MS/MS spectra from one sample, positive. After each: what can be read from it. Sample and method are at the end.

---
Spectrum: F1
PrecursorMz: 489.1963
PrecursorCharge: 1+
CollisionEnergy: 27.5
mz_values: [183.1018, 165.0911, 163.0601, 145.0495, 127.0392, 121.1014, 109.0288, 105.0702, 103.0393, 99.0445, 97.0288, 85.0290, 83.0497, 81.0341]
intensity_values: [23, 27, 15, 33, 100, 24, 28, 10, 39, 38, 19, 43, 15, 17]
ion: ["C10H15O3+", "C10H13O2+", "C6H11O5+", "C6H9O4+", "C6H7O3+", "C9H13+", "C6H5O2+", "C8H9+", "C4H7O3+", "C5H7O2+", "C5H5O2+", "C4H5O2+", "C5H7O+", "C5H5O+"]
Interpretation: Likely formula C22H32O12 ([M+H]+, ion C22H33O12+). Likely class: Saccharolipids.

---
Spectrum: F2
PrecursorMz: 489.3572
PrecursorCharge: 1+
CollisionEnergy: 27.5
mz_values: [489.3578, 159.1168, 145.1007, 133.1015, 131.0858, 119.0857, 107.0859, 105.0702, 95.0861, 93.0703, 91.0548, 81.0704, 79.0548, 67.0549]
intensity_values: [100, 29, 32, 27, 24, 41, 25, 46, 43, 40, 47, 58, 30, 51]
ion: ["C30H49O5+ precursor", "C12H15+", "C11H13+", "C10H13+", "C10H11+", "C9H11+", "C8H11+", "C8H9+", "C7H11+", "C7H9+", "C7H7+", "C6H9+", "C6H7+", "C5H7+"]
Interpretation: Ion formula C30H49O5+; adduct and structure open.

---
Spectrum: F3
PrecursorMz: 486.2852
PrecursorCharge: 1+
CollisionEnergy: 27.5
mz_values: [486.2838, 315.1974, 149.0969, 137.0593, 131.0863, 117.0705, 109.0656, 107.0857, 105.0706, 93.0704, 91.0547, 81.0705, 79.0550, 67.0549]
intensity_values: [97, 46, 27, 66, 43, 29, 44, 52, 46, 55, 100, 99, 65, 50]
ion: ["C28H40NO6+ precursor", null, "C10H13O+", "C8H9O2+", "C10H11+", "C9H9+", "C7H9O+", "C8H11+", "C8H9+", "C7H9+", "C7H7+", "C6H9+", "C6H7+", "C5H7+"]
Interpretation: Ion formula C28H40NO6+; adduct and structure open.

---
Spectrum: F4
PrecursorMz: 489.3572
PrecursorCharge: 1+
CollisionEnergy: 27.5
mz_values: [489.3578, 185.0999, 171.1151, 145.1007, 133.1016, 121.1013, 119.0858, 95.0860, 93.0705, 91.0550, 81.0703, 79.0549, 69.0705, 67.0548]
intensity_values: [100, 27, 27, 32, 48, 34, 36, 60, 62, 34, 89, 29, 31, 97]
ion: ["C30H49O5+ precursor", null, null, "C11H13+", "C10H13+", "C9H13+", "C9H11+", "C7H11+", "C7H9+", "C7H7+", "C6H9+", "C6H7+", "C5H9+", "C5H7+"]
Interpretation: Ion formula C30H49O5+; adduct and structure open.

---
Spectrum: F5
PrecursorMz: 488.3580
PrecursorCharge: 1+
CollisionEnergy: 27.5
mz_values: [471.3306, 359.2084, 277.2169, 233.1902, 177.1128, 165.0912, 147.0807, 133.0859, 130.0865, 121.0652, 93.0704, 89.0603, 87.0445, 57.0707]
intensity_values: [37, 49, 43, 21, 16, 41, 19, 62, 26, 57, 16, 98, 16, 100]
ion: [null, "C18H31O7+", null, "C16H25O+", null, "C10H13O2+", "C10H11O+", null, null, "C8H9O+", "C7H9+", null, "C4H7O2+", "C4H9+"]
Interpretation: Ion formula C26H50NO7+; adduct and structure open.

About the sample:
Study organism: Marchantia polymorpha
Acquired on: Q Exactive
Study: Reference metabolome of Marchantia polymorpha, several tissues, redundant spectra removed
